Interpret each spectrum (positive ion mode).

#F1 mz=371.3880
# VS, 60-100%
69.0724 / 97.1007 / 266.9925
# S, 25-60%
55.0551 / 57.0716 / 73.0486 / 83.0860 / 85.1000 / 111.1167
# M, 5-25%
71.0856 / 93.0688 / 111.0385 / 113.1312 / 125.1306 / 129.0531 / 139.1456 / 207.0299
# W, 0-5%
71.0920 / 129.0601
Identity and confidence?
C24H51O2+; most likely C24H50O2 as [M+H]+. No structure assigned. Likely class: Fatty Acyls. Retention 576 s.
Assigned peaks: 55.0551: C4H7+ | 57.0716: C4H9+ | 71.0856: C5H11+ | 83.0860: C6H11+ | 85.1000: C6H13+ | 97.1007: C7H13+ | 111.1167: C8H15+ | 113.1312: C8H17+
Ranked candidates for C24H50O2 [M+H]+: 1,24-Tetracosanediol, OCCCCCCCCCCCCCCCCCCCCCCCCO (0.09) | tetracosane-1,14-diol, CCCCCCCCCCC(O)CCCCCCCCCCCCCO (0.03) | none of these (0.88)

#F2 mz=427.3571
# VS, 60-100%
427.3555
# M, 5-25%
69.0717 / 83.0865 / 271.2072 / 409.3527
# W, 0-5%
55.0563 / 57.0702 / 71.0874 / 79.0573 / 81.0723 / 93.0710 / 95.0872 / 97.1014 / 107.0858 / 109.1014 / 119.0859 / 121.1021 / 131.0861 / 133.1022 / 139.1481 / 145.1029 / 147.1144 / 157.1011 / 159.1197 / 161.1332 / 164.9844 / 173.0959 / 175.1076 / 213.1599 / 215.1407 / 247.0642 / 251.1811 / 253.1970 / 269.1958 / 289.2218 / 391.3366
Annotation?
C29H47O2+; most likely C29H46O2 as [M+H]+. No structure assigned. Retention 580 s.
Assigned peaks: 57.0702: C4H9+ | 83.0865: C6H11+ | 93.0710: C7H9+ | 95.0872: C7H11+ | 97.1014: C7H13+ | 107.0858: C8H11+ | 109.1014: C8H13+ | 119.0859: C9H11+ | 121.1021: C9H13+ | 131.0861: C10H11+ | 133.1022: C10H13+ | 139.1481: C10H19+ | 145.1029: C11H13+ | 157.1011: C12H13+ | 161.1332: C12H17+ | 173.0959: C12H13O+ | 215.1407: C15H19O+ | 253.1970: C19H25+ | 271.2072: C19H27O+ | 391.3366: C29H43+ | 427.3555: C29H47O2+ (precursor)
Ranked candidates for C29H46O2 [M+H]+: 7-Oxostigmasterol, CCC(C=CC(C)C1CCC2C3C(=O)C=C4CC(O)CCC4(C)C3CCC12C)C(C)C (0.16) | 6-Hydroxystigmasta-4,22-dien-3-one, CCC(C=CC(C)C1CCC2C3CC(O)C4=CC(=O)CCC4(C)C3CCC12C)C(C)C (0.13) | CCC(C=CC(C)C1CCC2C3CC(=O)C4CC5OC5CC4(C)C3CCC12C)C(C)C (0.10) | none of these (0.61)

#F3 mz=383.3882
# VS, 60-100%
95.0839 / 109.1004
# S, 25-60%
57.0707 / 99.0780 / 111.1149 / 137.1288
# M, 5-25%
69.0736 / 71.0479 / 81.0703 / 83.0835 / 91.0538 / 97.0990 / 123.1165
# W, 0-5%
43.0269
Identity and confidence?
C25H51O2+; most likely C25H50O2 as [M+H]+. No structure assigned. Retention 583 s.
Assigned peaks: 57.0707: C4H9+ | 71.0479: C4H7O+ | 81.0703: C6H9+ | 95.0839: C7H11+ | 109.1004: C8H13+ | 123.1165: C9H15+

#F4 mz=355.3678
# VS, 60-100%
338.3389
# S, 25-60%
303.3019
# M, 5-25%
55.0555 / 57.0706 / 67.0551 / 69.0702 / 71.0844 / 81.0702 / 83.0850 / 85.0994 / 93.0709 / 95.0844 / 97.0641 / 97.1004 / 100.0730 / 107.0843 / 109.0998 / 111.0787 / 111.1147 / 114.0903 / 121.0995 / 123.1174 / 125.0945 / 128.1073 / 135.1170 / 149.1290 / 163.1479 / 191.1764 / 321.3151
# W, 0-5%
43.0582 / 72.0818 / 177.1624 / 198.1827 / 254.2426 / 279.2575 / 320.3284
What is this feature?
Tentative composition C22H47N2O+. Retention 586 s.
Assigned peaks: 55.0555: C4H7+ | 57.0706: C4H9+ | 67.0551: C5H7+ | 69.0702: C5H9+ | 71.0844: C5H11+ | 72.0818: C4H10N+ | 81.0702: C6H9+ | 83.0850: C6H11+ | 85.0994: C6H13+ | 93.0709: C7H9+ | 95.0844: C7H11+ | 97.0641: C6H9O+ | 97.1004: C7H13+ | 107.0843: C8H11+ | 109.0998: C8H13+ | 111.0787: C7H11O+ | 114.0903: C6H12NO+ | 121.0995: C9H13+ | 123.1174: C9H15+ | 125.0945: C8H13O+ | 128.1073: C7H14NO+ | 135.1170: C10H15+ | 163.1479: C12H19+ | 177.1624: C13H21+ | 320.3284: C22H42N+ | 338.3389: C22H44NO+

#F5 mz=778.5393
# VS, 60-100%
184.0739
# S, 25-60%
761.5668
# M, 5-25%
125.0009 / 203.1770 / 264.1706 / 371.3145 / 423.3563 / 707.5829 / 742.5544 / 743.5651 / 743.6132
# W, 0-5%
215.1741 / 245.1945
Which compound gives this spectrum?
[M+H]+ of PC 36:6, C44H76NO8P (rule-based lipid annotation). Retention 592 s.
Assigned peaks: 125.0009: C2H6O4P+ | 264.1706: C12H27NO3P+ | 371.3145: C22H43O4+ | 423.3563: C23H52O4P+

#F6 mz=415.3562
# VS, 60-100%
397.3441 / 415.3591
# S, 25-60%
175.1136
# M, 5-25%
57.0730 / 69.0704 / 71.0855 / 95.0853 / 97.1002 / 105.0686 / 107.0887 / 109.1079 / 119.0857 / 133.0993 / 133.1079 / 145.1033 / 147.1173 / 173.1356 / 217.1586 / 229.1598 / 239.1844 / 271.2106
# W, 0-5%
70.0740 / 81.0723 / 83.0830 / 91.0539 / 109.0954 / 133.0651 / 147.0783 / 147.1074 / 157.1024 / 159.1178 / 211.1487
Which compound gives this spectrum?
The ion is C28H47O2+. Retention 594 s.
Assigned peaks: 69.0704: C5H9+ | 71.0855: C5H11+ | 91.0539: C7H7+ | 95.0853: C7H11+ | 97.1002: C7H13+ | 105.0686: C8H9+ | 119.0857: C9H11+ | 147.1173: C11H15+ | 159.1178: C12H15+ | 175.1136: C12H15O+ | 217.1586: C15H21O+ | 229.1598: C16H21O+ | 397.3441: C28H45O+ | 415.3591: C28H47O2+ (precursor)
Ranked candidates for C28H46O2 [M+H]+: 4alpha-formyl-5alpha-cholest-8-en-3beta-ol, CC(C)CCCC(C)C1CCC2C3=C(CCC21C)C1(C)CCC(O)C(C=O)C1CC3 (0.19) | 7-Ketocampesterol, CC(C)C(C)CCC(C)C1CCC2C3C(=O)C=C4CC(O)CCC4(C)C3CCC12C (0.05) | CC(C)CCCC(C)C1CC(=O)C2(C)C3=CCC4CC(O)CCC4(C)C3CCC12C (0.05) | none of these (0.71)

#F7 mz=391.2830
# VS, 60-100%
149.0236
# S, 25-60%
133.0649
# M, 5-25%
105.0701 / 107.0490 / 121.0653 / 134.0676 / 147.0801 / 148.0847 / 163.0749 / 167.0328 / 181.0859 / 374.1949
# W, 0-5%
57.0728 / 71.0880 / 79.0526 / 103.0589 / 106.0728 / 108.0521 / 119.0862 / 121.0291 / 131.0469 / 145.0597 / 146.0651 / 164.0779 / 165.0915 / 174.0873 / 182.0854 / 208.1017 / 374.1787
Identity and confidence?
C24H39O4+; most likely C24H38O4 as [M+H]+. No structure assigned. Likely class: Benzene and substituted derivatives. Retention 595 s.
Assigned peaks: 105.0701: C8H9+ | 107.0490: C7H7O+ | 121.0653: C8H9O+ | 133.0649: C9H9O+ | 147.0801: C10H11O+ | 149.0236: C8H5O3+ | 163.0749: C10H11O2+ | 167.0328: C8H7O4+ | 181.0859: C10H13O3+
Ranked candidates for C24H38O4 [M+H]+: Dioctyl Phthalate, CCCCCCCCOC(=O)c1ccccc1C(=O)OCCCCCCCC (0.05) | 2-hexadecoxycarbonylbenzoic acid, CCCCCCCCCCCCCCCCOC(=O)c1ccccc1C(=O)O (0.04) | bis(4-methylheptyl) benzene-1,2-dicarboxylate, CCCC(C)CCCOC(=O)c1ccccc1C(=O)OCCCC(C)CCC (0.03) | CCCCCCCCOC(=O)c1ccccc1C(=O)OCC(C)CC(C)(C)C (0.03) | none of these (0.85)

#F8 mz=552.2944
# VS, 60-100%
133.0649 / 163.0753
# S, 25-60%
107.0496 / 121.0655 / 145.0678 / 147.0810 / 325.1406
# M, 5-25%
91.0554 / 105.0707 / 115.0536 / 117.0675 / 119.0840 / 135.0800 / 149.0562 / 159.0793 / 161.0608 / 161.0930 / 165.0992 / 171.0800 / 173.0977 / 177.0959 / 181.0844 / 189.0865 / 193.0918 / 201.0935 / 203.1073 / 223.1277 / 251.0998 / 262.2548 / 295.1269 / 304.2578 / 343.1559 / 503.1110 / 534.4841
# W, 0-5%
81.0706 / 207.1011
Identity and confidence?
No confident match or formula. Retention 600 s.

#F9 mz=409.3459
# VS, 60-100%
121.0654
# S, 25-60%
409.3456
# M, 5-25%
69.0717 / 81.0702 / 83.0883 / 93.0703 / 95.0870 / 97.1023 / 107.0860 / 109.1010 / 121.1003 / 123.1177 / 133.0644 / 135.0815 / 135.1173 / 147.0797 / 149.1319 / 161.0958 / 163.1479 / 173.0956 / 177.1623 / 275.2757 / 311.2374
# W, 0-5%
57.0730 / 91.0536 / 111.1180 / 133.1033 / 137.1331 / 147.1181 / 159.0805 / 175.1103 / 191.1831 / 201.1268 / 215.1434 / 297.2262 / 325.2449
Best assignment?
C29H45O+; most likely C29H44O as [M+H]+. No structure assigned. Likely class: Steroids and steroid derivatives. Retention 600 s.
Assigned peaks: 81.0702: C6H9+ | 91.0536: C7H7+ | 93.0703: C7H9+ | 95.0870: C7H11+ | 97.1023: C7H13+ | 107.0860: C8H11+ | 109.1010: C8H13+ | 111.1180: C8H15+ | 121.0654: C8H9O+ | 121.1003: C9H13+ | 123.1177: C9H15+ | 133.0644: C9H9O+ | 135.0815: C9H11O+ | 135.1173: C10H15+ | 137.1331: C10H17+ | 147.0797: C10H11O+ | 149.1319: C11H17+ | 159.0805: C11H11O+ | 161.0958: C11H13O+ | 163.1479: C12H19+ | 173.0956: C12H13O+ | 175.1103: C12H15O+ | 177.1623: C13H21+ | 215.1434: C15H19O+ | 275.2757: C20H35+ | 311.2374: C22H31O+ | 409.3456: C29H45O+ (precursor)
Ranked candidates for C29H44O [M+H]+: C=C(C)C(CC)CCC(C)C1CCC2C3CCC4=CC(=O)C=CC4(C)C3CCC12C (in silico) (0.14) | none of these (0.86)

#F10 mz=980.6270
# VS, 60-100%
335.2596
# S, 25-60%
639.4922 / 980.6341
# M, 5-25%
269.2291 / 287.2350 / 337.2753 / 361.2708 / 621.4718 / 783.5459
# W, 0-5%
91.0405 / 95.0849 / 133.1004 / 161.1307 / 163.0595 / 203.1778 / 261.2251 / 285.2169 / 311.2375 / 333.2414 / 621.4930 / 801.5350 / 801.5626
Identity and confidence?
Formula only (level 4): ion C53H90NO15+; adduct uncertain. Retention 600 s.
Assigned peaks: 203.1778: C15H23+ | 269.2291: C20H29+ | 287.2350: C20H31O+ | 335.2596: C21H35O3+ | 337.2753: C21H37O3+ | 361.2708: C23H37O3+ | 621.4718: C37H65O7+ | 980.6341: C53H90NO15+ (precursor)

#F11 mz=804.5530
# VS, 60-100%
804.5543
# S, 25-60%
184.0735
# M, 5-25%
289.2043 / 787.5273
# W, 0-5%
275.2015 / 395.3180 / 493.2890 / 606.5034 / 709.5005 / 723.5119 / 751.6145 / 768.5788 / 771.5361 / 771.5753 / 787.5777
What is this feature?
Lipid: PC 38:7 (C46H78NO8P, [M+H]+). Retention 601 s.
Assigned peaks: 184.0735: C5H15NO4P+ | 275.2015: C18H27O2+ | 493.2890: C24H46O8P+ | 787.5273: C46H76O8P+ | 804.5543: C46H79NO8P+ (precursor)

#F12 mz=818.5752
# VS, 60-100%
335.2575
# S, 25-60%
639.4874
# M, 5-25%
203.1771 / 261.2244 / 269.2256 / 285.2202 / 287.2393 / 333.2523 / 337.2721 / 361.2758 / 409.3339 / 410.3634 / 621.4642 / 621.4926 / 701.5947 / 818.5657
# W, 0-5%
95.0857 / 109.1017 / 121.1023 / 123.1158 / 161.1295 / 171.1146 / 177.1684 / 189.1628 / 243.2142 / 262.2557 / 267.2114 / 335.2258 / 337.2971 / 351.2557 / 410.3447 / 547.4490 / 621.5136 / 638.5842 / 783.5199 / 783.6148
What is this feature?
Fragments are those of a monogalactosyldiacylglycerol. Mass fits MGDG 18:3_20:4, C47H76O10, as [M+NH4]+. Retention 611 s.
Assigned peaks: 109.1017: C8H13+ | 269.2256: C20H29+ | 285.2202: C20H29O+ | 287.2393: C20H31O+ | 335.2575: C21H35O3+ | 337.2721: C21H37O3+ | 361.2758: C23H37O3+ | 410.3634: C25H48NO3+ | 547.4490: C38H59O2+ | 638.5842: C43H76NO2+ | 639.4874: C37H67O8+

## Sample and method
Source given for the study: unidentified soil organisms
Instrument: TripleTOF 5600
Material: soil
Method: positive mode, TripleTOF 5600
Data set: Nitrogen deposition soil samples
Repository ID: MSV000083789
